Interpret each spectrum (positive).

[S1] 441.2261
{"peaks": [[159.080,8,"C11H11O+"],[187.075,12,"C12H11O2+"],[205.086,7,"C12H13O3+"],[215.070,13,"C13H11O3+"],[233.080,11,"C13H13O4+"],[249.112,12,"C14H17O4+"],[259.096,10,"C15H15O4+"],[277.107,97,"C15H17O5+"],[278.110,9],[441.226,100,"C26H33O6+ precursor"]]}
Interpretation: Composition C26H33O6+; not identified further. It comes off at 337 s.

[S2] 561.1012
{"peaks": [[245.044,16,"C13H9O5+"],[273.039,24,"C14H9O6+"],[285.039,13,"C15H9O6+"],[481.091,36,"C28H17O8+"],[497.086,52,"C28H17O9+"],[499.102,20,"C28H19O9+"],[515.096,15,"C28H19O10+"],[525.080,23,"C29H17O10+"],[543.091,57,"C29H19O11+"],[561.101,100,"C29H21O12+ precursor"]]}
Interpretation: Composition C29H21O12+; not identified further. It comes off at 337 s.

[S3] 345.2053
{"peaks": [[95.049,56,"C6H7O+"],[109.101,57,"C8H13+"],[123.044,78,"C7H7O2+"],[141.054,53,"C7H9O3+"],[145.101,77,"C11H13+"],[147.117,89,"C11H15+"],[187.148,53,"C14H19+"],[287.164,50,"C18H23O3+"],[327.195,95,"C21H27O3+"],[345.204,100,"C21H29O4+ precursor"]]}
Interpretation: Composition C21H29O4+; not identified further. It comes off at 339 s.

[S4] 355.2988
{"peaks": [[81.070,28,"C6H9+"],[95.085,35,"C7H11+"],[107.085,20,"C8H11+"],[109.101,26,"C8H13+"],[121.101,20,"C9H13+"],[135.117,18,"C10H15+"],[137.096,17,"C9H13O+"],[149.132,15,"C11H17+"],[337.289,15,"C25H37+"],[355.299,100,"C25H39O+ precursor"]]}
Interpretation: Composition C25H39O+; not identified further. It comes off at 331 s.

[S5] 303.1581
{"peaks": [[93.070,3,"C7H9+"],[133.101,3,"C10H13+"],[135.117,3,"C10H15+"],[153.018,3,"C7H5O4+"],[155.034,3,"C7H7O4+"],[163.111,9,"C11H15O+"],[181.049,19,"C9H9O4+"],[225.127,3,"C16H17O+"],[248.104,24,"C14H16O4+•"],[303.158,100,"C18H23O4+ precursor"]]}
Interpretation: Composition C18H23O4+; not identified further. It comes off at 333 s.

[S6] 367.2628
{"peaks": [[81.071,7],[95.087,8],[107.087,6],[109.102,6],[119.085,6,"C9H11+"],[121.101,7,"C9H13+"],[133.101,6,"C10H13+"],[326.144,9],[349.252,16,"C25H33O+"],[367.262,100,"C25H35O2+ precursor"]]}
Interpretation: Composition C25H35O2+; not identified further. It comes off at 334 s.

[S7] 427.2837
{"peaks": [[85.065,47,"C5H9O+"],[113.059,35,"C6H9O2+"],[214.107,52],[249.163,31,"C19H21+"],[267.174,100,"C19H23O+"],[285.184,40,"C19H25O2+"],[391.262,28,"C27H35O2+"],[409.272,70,"C27H37O3+"],[410.275,17],[427.283,73,"C27H39O4+ precursor"]]}
Interpretation: Composition C27H39O4+; not identified further. It comes off at 331 s.

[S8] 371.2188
{"peaks": [[81.070,2,"C6H9+"],[95.085,2,"C7H11+"],[129.054,2,"C6H9O3+"],[138.055,2],[147.065,2,"C6H11O4+"],[163.036,35,"C7H8NaO3+"],[231.172,21,"C14H24NaO+"],[232.175,2],[342.204,4],[371.218,100,"C21H32NaO4+ precursor"]]}
Interpretation: Ion C21H32NaO4+, likely [M+Na]+ of C21H32O4; structure open. It comes off at 332 s.

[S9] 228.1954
{"peaks": [[67.054,41,"C5H7+"],[69.070,21,"C5H9+"],[81.070,41,"C6H9+"],[83.085,41,"C6H11+"],[95.085,92,"C7H11+"],[97.101,29,"C7H13+"],[109.101,100,"C8H13+"],[175.148,76,"C13H19+"],[193.159,40,"C13H21O+"],[228.196,21,"C13H26NO2+ precursor"]]}
Interpretation: Composition C13H26NO2+; not identified further. Likely class: Fatty Acyls. It comes off at 329 s.

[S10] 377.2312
{"peaks": [[73.065,6,"C4H9O+"],[91.054,13,"C7H7+"],[105.070,29,"C8H9+"],[119.085,15,"C9H11+"],[161.132,100,"C12H17+"],[162.135,8],[189.127,19,"C13H17O+"],[261.184,36,"C17H25O2+"],[262.188,4],[377.231,12,"C22H33O5+ precursor"]]}
Interpretation: Composition C22H33O5+; not identified further. It comes off at 335 s.

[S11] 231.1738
{"peaks": [[71.049,16,"C4H7O+"],[117.070,24,"C9H9+"],[157.101,20,"C12H13+"],[159.117,100,"C12H15+"],[161.096,41,"C11H13O+"],[171.117,17,"C13H15+"],[187.148,31,"C14H19+"],[189.163,16,"C14H21+"],[213.163,30,"C16H21+"],[231.174,82,"C16H23O+ precursor"]]}
Interpretation: Composition C16H23O+; not identified further. May be an in-source fragment of S8. It comes off at 334 s.

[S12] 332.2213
{"peaks": [[105.070,19,"C8H9+"],[119.085,13,"C9H11+"],[161.132,77,"C12H17+"],[163.148,14,"C12H19+"],[182.044,15],[189.127,26,"C13H17O+"],[261.184,58,"C17H25O2+"],[290.211,33,"C18H28NO2+"],[304.190,18,"C18H26NO3+"],[332.221,100,"C20H30NO3+ precursor"]]}
Interpretation: Composition C20H30NO3+; not identified further. It comes off at 329 s.

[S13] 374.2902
{"peaks": [[74.024,24,"C2H4NO2+"],[81.070,9,"C6H9+"],[95.085,12,"C7H11+"],[121.101,8,"C9H13+"],[250.252,54,"C17H32N+"],[268.263,45,"C17H34NO+"],[296.258,35,"C18H34NO2+"],[314.268,100,"C18H36NO3+"],[315.271,13],[329.210,7]]}
Interpretation: Ion C20H40NO5+, likely [M+H]+ of C20H39NO5; structure open. It comes off at 333 s.
Candidates for C20H39NO5 [M+H]+, with the chance of each: CCCCCCCCCCCCCC(CC(O)C(N)C(=O)O)OC(C)=O (in silico) 12% | other 88%

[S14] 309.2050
{"peaks": [[81.070,44,"C6H9+"],[95.085,41,"C7H11+"],[107.049,29,"C7H7O+"],[109.065,56,"C7H9O+"],[137.059,68,"C8H9O2+"],[163.111,37,"C11H15O+"],[212.971,31],[230.982,35],[273.185,43,"C18H25O2+"],[291.196,100,"C18H27O3+"]]}
Interpretation: Composition C18H29O4+; not identified further. It comes off at 340 s.

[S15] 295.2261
{"peaks": [[67.054,45,"C5H7+"],[71.085,54,"C5H11+"],[81.070,42,"C6H9+"],[93.070,36,"C7H9+"],[95.085,33,"C7H11+"],[99.080,62,"C6H11O+"],[107.085,32,"C8H11+"],[125.096,35,"C8H13O+"],[151.111,48,"C10H15O+"],[277.216,100,"C18H29O2+"]]}
Interpretation: Composition C18H31O3+; not identified further. It comes off at 333 s.

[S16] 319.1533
{"peaks": [[79.054,2,"C6H7+"],[179.034,11,"C9H7O4+"],[197.044,9,"C9H9O5+"],[229.158,2,"C16H21O+"],[245.080,3,"C14H13O4+"],[246.088,16,"C14H14O4+•"],[257.153,9,"C17H21O2+"],[301.143,37,"C18H21O4+"],[302.146,4],[319.153,100,"C18H23O5+ precursor"]]}
Interpretation: Ion C18H23O5+, likely [M+H]+ of C18H22O5; structure open. It comes off at 337 s.

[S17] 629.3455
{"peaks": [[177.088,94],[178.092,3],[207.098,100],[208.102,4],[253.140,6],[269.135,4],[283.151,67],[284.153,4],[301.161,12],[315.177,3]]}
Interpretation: No confident match or formula. It comes off at 330 s.

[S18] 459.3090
{"peaks": [[71.085,100,"C5H11+"],[99.080,14,"C6H11O+"],[186.112,14],[225.127,21,"C16H17O+"],[229.158,13,"C16H21O+"],[243.137,12,"C16H19O2+"],[257.153,11,"C17H21O2+"],[413.305,13,"C27H41O3+"],[423.292,27],[441.297,15]]}
Interpretation: Composition C28H43O5+; not identified further. It comes off at 333 s.

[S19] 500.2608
{"peaks": [[93.070,2,"C7H9+"],[147.116,2,"C11H15+"],[208.094,21,"C9H15NNaO3+"],[245.151,2,"C14H22NaO2+"],[278.100,3,"C12H17NNaO5+"],[315.156,4,"C17H24NaO4+"],[373.161,2,"C19H26NaO6+"],[388.172,4,"C19H27NNaO6+"],[482.249,4,"C26H37NNaO6+"],[500.260,100,"C26H39NNaO7+ precursor"]]}
Interpretation: Ion C26H39NNaO7+, likely [M+Na]+ of C26H39NO7; structure open. It comes off at 335 s.

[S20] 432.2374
{"peaks": [[74.060,38,"C3H8NO+"],[102.055,29,"C4H8NO2+"],[119.085,100,"C9H11+"],[120.065,91,"C4H10NO3+"],[135.080,36,"C9H11O+"],[154.086,34,"C8H12NO2+"],[161.132,68,"C12H17+"],[267.174,48,"C19H23O+"],[285.184,91,"C19H25O2+"],[414.222,85]]}
Interpretation: Composition C24H34NO6+; not identified further. It comes off at 329 s.

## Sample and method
Organism: Alternaria
Acquired on: Q Exactive
Preparation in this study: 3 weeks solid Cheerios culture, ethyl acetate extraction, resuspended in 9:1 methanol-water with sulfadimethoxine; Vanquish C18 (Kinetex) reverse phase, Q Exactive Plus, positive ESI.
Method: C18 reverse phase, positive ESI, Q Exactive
Extract: ethyl acetate
Material: fungal culture extract
Time: 3 weeks
Data set: Chemical and Genetic Fungal Diversity
Accession: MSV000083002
